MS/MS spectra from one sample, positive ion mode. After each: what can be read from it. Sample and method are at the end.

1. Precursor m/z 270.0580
79.055 (7, C6H7+), 91.054 (58, C7H7+), 119.049 (100, C8H7O+), 120.057 (18, C8H8O+•), 137.060 (43), 161.018 (6), 214.068 (10, C13H12NS+ (loss of C2O2)), 224.053 (16, C14H10NS+ (loss of CH2O2)), 235.838 (6), 242.064 (11, C14H12NOS+ (loss of CO)), 252.048 (14, C15H10NOS+ (loss of H2O)), 270.057 (32, precursor)
Which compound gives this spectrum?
Ion C15H12NO2S+, likely [M+H]+ of C15H11NO2S; structure open. It comes off at 4.1 min.
Possible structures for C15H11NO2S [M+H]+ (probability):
- O=C(COc1nc2ccccc2s1)c1ccccc1 (in silico) (0.09)
- 3-phenacyl-1,3-benzothiazol-2-one, O=C(Cn1c(=O)sc2ccccc21)c1ccccc1 (0.05)
- none of these (0.86)

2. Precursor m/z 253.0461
52.071 (5), 77.027 (6), 98.944 (6), 105.033 (6, C7H5O+), 117.069 (7, C9H9+), 131.085 (7, C10H11+), 179.993 (18, C8H6NS2+ (loss of C3H7NO)), 207.989 (100, C9H6NOS2+ (loss of C2H7N))
Annotation?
Ion C11H13N2OS2+, likely [M+H]+ of C11H12N2OS2; structure open. It comes off at 4.2 min.
Possible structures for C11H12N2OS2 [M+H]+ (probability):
- CCN1C(=O)C(=Cc2ccc(C)s2)NC1=S (0.12)
- none of these (0.88)

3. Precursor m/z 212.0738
72.045 (12, C3H6NO+), 91.054 (4, C7H7+), 106.032 (12, C3H8NOS+), 107.049 (100, C7H7O+), 119.049 (7, C8H7O+ (loss of C2H7NOS)), 167.085 (4)
What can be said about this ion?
Ion C10H14NO2S+, likely [M+H]+ of C10H13NO2S; structure open. It comes off at 4.2 min.

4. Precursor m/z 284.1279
107.049 (9, C7H7O+), 119.049 (20, C8H7O+), 137.059 (5, C8H9O2+), 159.042 (34), 160.045 (8), 169.102 (8, C13H13+), 178.086 (100, C10H12NO2+), 179.089 (6), 197.095 (7, C14H13O+ (loss of C3H5NO2)), 225.091 (7, C15H13O2+ (loss of C2H5NO)), 265.084 (12), 266.088 (5), 266.118 (11, C17H16NO2+ (loss of H2O)), 284.128 (58, precursor)
Which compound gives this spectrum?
The ion is C17H18NO3+. It comes off at 4.2 min.

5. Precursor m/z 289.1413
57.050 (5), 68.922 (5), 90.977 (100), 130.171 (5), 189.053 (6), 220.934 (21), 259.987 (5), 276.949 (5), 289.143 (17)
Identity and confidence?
Unassigned. It comes off at 4.3 min.

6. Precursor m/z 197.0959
72.937 (6), 91.054 (11, C7H7+), 113.964 (11), 131.974 (7), 134.057 (6), 141.070 (19, C11H9+ (loss of C3H4O)), 154.078 (10, C12H10+•), 155.085 (25, C12H11+ (loss of C2H2O)), 169.101 (26, C13H13+ (loss of CO)), 178.784 (8), 179.086 (34, C14H11+ (loss of H2O)), 182.072 (10, C13H10O+•), 193.877 (7), 197.096 (100, precursor)
Which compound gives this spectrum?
Ion C14H13O+, likely [M+H]+ of C14H12O; structure open. It comes off at 4.3 min.
Possible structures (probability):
- 4b-methyl-8aH-fluoren-9-one, CC12C=CC=CC1C(=O)c1ccccc12 as [M+H]+ (0.08)
- 2-methyl-2H-benzo[h]chromene, CC1C=Cc2ccc3ccccc3c2O1 as [M+H]+ (0.04)
- 2-methyl-2-[(E)-2-phenylethenyl]-3H-pyran-6-one, CC1(C=Cc2ccccc2)CC=CC(=O)O1 as [M+H-H2O]+ (0.04)
- none of these (0.84)

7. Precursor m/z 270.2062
83.086 (8, C6H11+), 100.112 (15, C6H14N+), 107.085 (5, C8H11+), 124.112 (16, C8H14N+), 152.107 (29, C9H14NO+), 170.117 (100, C9H16NO2+), 171.121 (4), 252.196 (27, C15H26NO2+ (loss of H2O)), 270.205 (6, precursor)
Best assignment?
Ion C15H28NO3+, likely [M+H]+ of C15H27NO3; structure open. It comes off at 4.4 min.

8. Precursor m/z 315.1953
50.993 (3), 54.058 (3), 91.054 (4, C7H7+), 105.070 (4, C8H9+), 145.101 (31, C11H13+), 165.139 (4), 195.116 (7, C15H15+), 225.741 (4), 251.180 (11, C19H23+ (loss of CH2O2 + H2O)), 297.186 (9), 315.195 (100, precursor)
Annotation?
The ion is C20H27O3+. It comes off at 4.4 min.
Possible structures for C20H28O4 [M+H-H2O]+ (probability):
- CC(C)(O)c1ccc2c(c1)C(O)CC1C(C)(C(=O)O)CCCC21C (0.26)
- none of these (0.74)

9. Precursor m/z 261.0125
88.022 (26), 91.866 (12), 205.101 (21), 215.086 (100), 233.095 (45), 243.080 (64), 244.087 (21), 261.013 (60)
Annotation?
No annotation. It comes off at 4.4 min.

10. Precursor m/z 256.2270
69.070 (7, C5H9+), 81.070 (5, C6H9+), 83.086 (13, C6H11+), 84.960 (11), 97.101 (7, C7H13+), 100.112 (100, C6H14N+), 105.906 (5), 121.101 (7, C9H13+), 124.866 (4), 139.112 (17, C9H15O+), 140.068 (10), 144.131 (4), 156.138 (6, C9H18NO+), 158.928 (4), 232.929 (10), 238.216 (21, C15H28NO+ (loss of H2O)), 250.940 (7), 256.228 (53, precursor)
What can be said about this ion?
The ion is C15H30NO2+. It comes off at 4.4 min.

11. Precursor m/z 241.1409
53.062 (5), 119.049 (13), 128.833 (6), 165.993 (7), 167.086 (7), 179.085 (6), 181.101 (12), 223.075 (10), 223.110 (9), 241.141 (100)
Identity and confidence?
No confident match or formula. It comes off at 4.5 min.

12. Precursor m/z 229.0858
81.033 (7, C5H5O+), 81.070 (4, C6H9+), 91.054 (4, C7H7+), 105.033 (6, C7H5O+), 107.049 (58, C7H7O+), 109.028 (17, C6H5O2+), 135.044 (100, C8H7O2+ (loss of C6H6O)), 195.085 (4), 212.065 (11), 229.082 (14)
What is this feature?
The ion is C14H13O3+. It comes off at 4.5 min.

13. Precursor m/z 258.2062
72.045 (18, C3H6NO+), 128.825 (6), 159.044 (8), 184.959 (6), 212.201 (21, C13H26NO+ (loss of CH2O2)), 240.196 (100, C14H26NO2+ (loss of H2O))
Which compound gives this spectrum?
Ion C14H28NO3+, likely [M+H]+ of C14H27NO3; structure open. Likely class: Fatty Acyls. It comes off at 4.6 min.
Possible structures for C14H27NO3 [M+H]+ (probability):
- 6-(octylamino)-6-oxohexanoic acid, CCCCCCCCNC(=O)CCCCC(=O)O (0.30)
- none of these (0.70)

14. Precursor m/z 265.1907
55.055 (14, C4H7+), 61.963 (5), 81.070 (6, C6H9+), 83.086 (23, C6H11+), 101.034 (100, C3H5N2O2+), 133.065 (17, C9H9O+), 183.112 (75, C9H15N2O2+ (loss of C6H10)), 234.244 (6), 265.192 (74, precursor)
What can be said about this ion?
The ion is C15H25N2O2+. It comes off at 4.6 min.

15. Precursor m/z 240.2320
58.066 (5, C3H8N+), 67.055 (8, C5H7+), 69.070 (11, C5H9+), 72.045 (37, C3H6NO+), 72.081 (5, C4H10N+), 81.070 (27, C6H9+), 83.086 (4, C6H11+), 90.091 (51, C4H12NO+), 95.085 (100, C7H11+), 109.101 (43, C8H13+), 135.044 (16), 151.148 (4, C11H19+ (loss of C4H11NO)), 181.100 (5), 240.232 (89, precursor)
Identity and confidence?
The ion is C15H30NO+. It comes off at 4.6 min.

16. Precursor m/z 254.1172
58.073 (2), 72.045 (3, C3H6NO+), 91.054 (5, C7H7+), 100.112 (11), 109.101 (6), 119.049 (39, C8H7O+), 129.031 (2), 137.060 (4, C8H9O2+), 173.117 (3), 213.091 (6, C14H13O2+ (loss of C2H3N)), 223.047 (3), 254.117 (100, precursor)
What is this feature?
The ion is C16H16NO2+. It comes off at 4.6 min.

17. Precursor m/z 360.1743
117.070 (100, C9H9+), 118.073 (6), 230.096 (5, C17H12N+), 243.104 (7), 244.112 (64, C18H14N+), 245.115 (8), 360.175 (79, precursor)
Best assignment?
Best ion formula, uncertain: C27H22N+. It comes off at 4.6 min.

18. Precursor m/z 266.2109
55.055 (4, C4H7+), 83.086 (16, C6H11+), 93.070 (10, C7H9+), 98.096 (7, C6H12N+), 100.112 (15, C6H14N+), 121.101 (16, C9H13+), 138.128 (59, C9H16N+), 166.123 (16, C10H16NO+), 184.133 (100, C10H18NO2+ (loss of C6H10)), 193.886 (5), 266.210 (13, precursor)
What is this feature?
The ion is C16H28NO2+. It comes off at 4.7 min.
Possible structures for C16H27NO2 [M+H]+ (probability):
- O=C(O)C1(NC2CCCCC2)CCCC(C2CC2)C1 (0.16)
- CC1=CC(C)CC(C(NC2CCCCC2)C(=O)O)C1 (0.04)
- none of these (0.80)

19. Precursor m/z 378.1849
244.112 (100, C18H14N+), 245.115 (9), 360.174 (31, C27H22N+ (loss of H2O)), 378.184 (7, precursor)
Which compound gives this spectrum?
Ion C27H24NO+, likely [M+H]+ of C27H23NO; structure open. It comes off at 4.8 min.

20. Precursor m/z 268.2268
81.070 (9, C6H9+), 83.086 (13, C6H11+), 100.112 (100, C6H14N+), 110.096 (6, C7H12N+), 123.117 (16, C9H15+), 133.101 (6, C10H13+), 162.106 (5), 186.049 (5), 187.133 (15), 191.946 (5), 208.207 (6, C14H26N+ (loss of C2H4O2)), 268.227 (42, precursor)
Best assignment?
The ion is C16H30NO2+. It comes off at 4.8 min.

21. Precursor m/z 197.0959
63.982 (4), 72.044 (8), 91.054 (52, C7H7+), 93.069 (7, C7H9+), 103.054 (16, C8H7+ (loss of C6H6O)), 119.049 (100, C8H7O+ (loss of C6H6)), 131.975 (8), 141.070 (17, C11H9+ (loss of C3H4O)), 152.059 (7), 155.085 (8, C12H11+ (loss of C2H2O)), 157.943 (6), 169.101 (9, C13H13+ (loss of CO)), 179.085 (10, C14H11+ (loss of H2O)), 182.073 (5), 197.096 (53, precursor)
Best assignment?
The ion is C14H13O+. It comes off at 4.9 min.
Possible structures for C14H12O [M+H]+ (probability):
- stilben-4-ol, Oc1ccc(C=Cc2ccccc2)cc1 (0.16)
- 2-[(E)-2-phenylethenyl]phenol, Oc1ccccc1C=Cc1ccccc1 (0.05)
- 3-[(E)-2-phenylethenyl]phenol, Oc1cccc(C=Cc2ccccc2)c1 (0.03)
- none of these (0.76)

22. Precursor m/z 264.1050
91.054 (7, C7H7+), 119.086 (4, C9H11+), 131.049 (8, C9H7O+), 148.021 (7, C8H6NS+), 162.037 (10, C9H8NS+), 218.100 (18, C13H16NS+ (loss of CH2O2)), 228.084 (6, C14H14NS+ (loss of 2 H2O)), 229.101 (7), 245.095 (7), 245.134 (5), 246.095 (100, C14H16NOS+ (loss of H2O)), 246.133 (5), 247.113 (9), 264.105 (54, precursor)
What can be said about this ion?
Ion C14H18NO2S+, likely [M+H]+ of C14H17NO2S; structure open. It comes off at 4.9 min.
Possible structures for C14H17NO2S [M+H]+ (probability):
- 7-(1,3-benzothiazol-2-yl)heptanoic acid, O=C(O)CCCCCCc1nc2ccccc2s1 (in silico) (0.22)
- none of these (0.78)

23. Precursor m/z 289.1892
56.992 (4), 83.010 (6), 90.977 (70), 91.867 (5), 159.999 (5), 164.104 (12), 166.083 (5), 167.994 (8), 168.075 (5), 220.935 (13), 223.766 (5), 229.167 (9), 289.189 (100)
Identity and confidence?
Unassigned. It comes off at 5.0 min.

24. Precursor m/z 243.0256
72.045 (70, C3H6NO+), 76.022 (9, C2H6NS+), 88.021 (4, C3H6NS+), 133.052 (9, C8H7NO+•), 136.022 (10, C7H6NS+), 149.029 (7, C8H7NS+•), 153.978 (23, C6H4NS2+ (loss of C3H7NO2)), 162.079 (12, C9H10N2O+•), 164.040 (12, C8H8N2S+•), 179.064 (23, C9H11N2S+ (loss of O2S)), 195.058 (8, C9H11N2OS+ (loss of OS)), 226.081 (4), 243.026 (100, precursor)
What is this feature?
Best ion formula, uncertain: C9H11N2O2S2+. It comes off at 5.0 min.

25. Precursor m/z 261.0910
110.893 (2), 119.086 (2), 133.029 (13, C8H5O2+), 202.078 (3), 205.101 (4, C16H13+ (loss of C2O2)), 215.086 (31, C17H11+ (loss of CH2O2)), 216.089 (2), 217.102 (3, C17H13+ (loss of CO2)), 219.081 (3, C16H11O+ (loss of C2H2O)), 233.097 (18, C17H13O+ (loss of CO)), 243.080 (32, C18H11O+ (loss of H2O)), 243.116 (4), 244.087 (7), 261.091 (100, precursor)
Identity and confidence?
The ion is C18H13O2+. It comes off at 5.0 min.

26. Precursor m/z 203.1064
95.049 (4, C6H7O+), 105.070 (3, C8H9+ (loss of C5H6O2)), 121.065 (4, C8H9O+ (loss of C5H6O)), 129.070 (2, C10H9+ (loss of C3H6O2)), 133.101 (4, C10H13+ (loss of C3H2O2)), 147.117 (3, C11H15+ (loss of C2O2)), 157.101 (2, C12H13+ (loss of CH2O2)), 160.036 (3), 160.088 (3), 161.096 (41, C11H13O+ (loss of C2H2O)), 162.099 (4), 169.041 (3), 174.068 (4), 175.075 (7, C11H11O2+ (loss of C2H4)), 175.112 (8, C12H15O+ (loss of CO)), 185.096 (22, C13H13O+ (loss of H2O)), 188.082 (2), 203.106 (100, precursor)
What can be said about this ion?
The ion is C13H15O2+. It comes off at 5.0 min.

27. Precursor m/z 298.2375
83.086 (7, C6H11+), 98.096 (5, C6H12N+), 100.112 (17, C6H14N+), 107.085 (4, C8H11+), 135.117 (7, C10H15+), 152.143 (24, C10H18N+), 180.138 (7, C11H18NO+), 198.149 (100, C11H20NO2+), 199.152 (6), 280.227 (20, C17H30NO2+ (loss of H2O))
Identity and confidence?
The ion is C17H32NO3+. It comes off at 5.1 min.

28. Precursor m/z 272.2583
86.060 (10, C4H8NO+), 100.076 (24, C5H10NO+), 254.248 (100, C16H32NO+ (loss of H2O)), 255.251 (11), 272.258 (51, precursor)
Best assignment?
Ion C16H34NO2+, likely [M+H]+ of C16H33NO2; structure open. It comes off at 5.2 min.
Possible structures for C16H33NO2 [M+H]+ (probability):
- CCCCCCCCCCCCN1CCOC(O)C1 (in silico) (0.11)
- none of these (0.89)

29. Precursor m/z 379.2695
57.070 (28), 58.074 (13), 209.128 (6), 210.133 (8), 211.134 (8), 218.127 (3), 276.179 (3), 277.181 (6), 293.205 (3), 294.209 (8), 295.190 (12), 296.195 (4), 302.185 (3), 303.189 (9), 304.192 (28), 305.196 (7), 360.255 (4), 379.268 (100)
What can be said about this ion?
Unassigned. It comes off at 5.3 min.

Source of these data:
Sample origin: Marinobacter
Instrument: Q Exactive
Preparation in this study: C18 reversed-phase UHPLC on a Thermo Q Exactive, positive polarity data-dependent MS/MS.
Data set: Bacterial inhibitory zone exp 20190118
Accession: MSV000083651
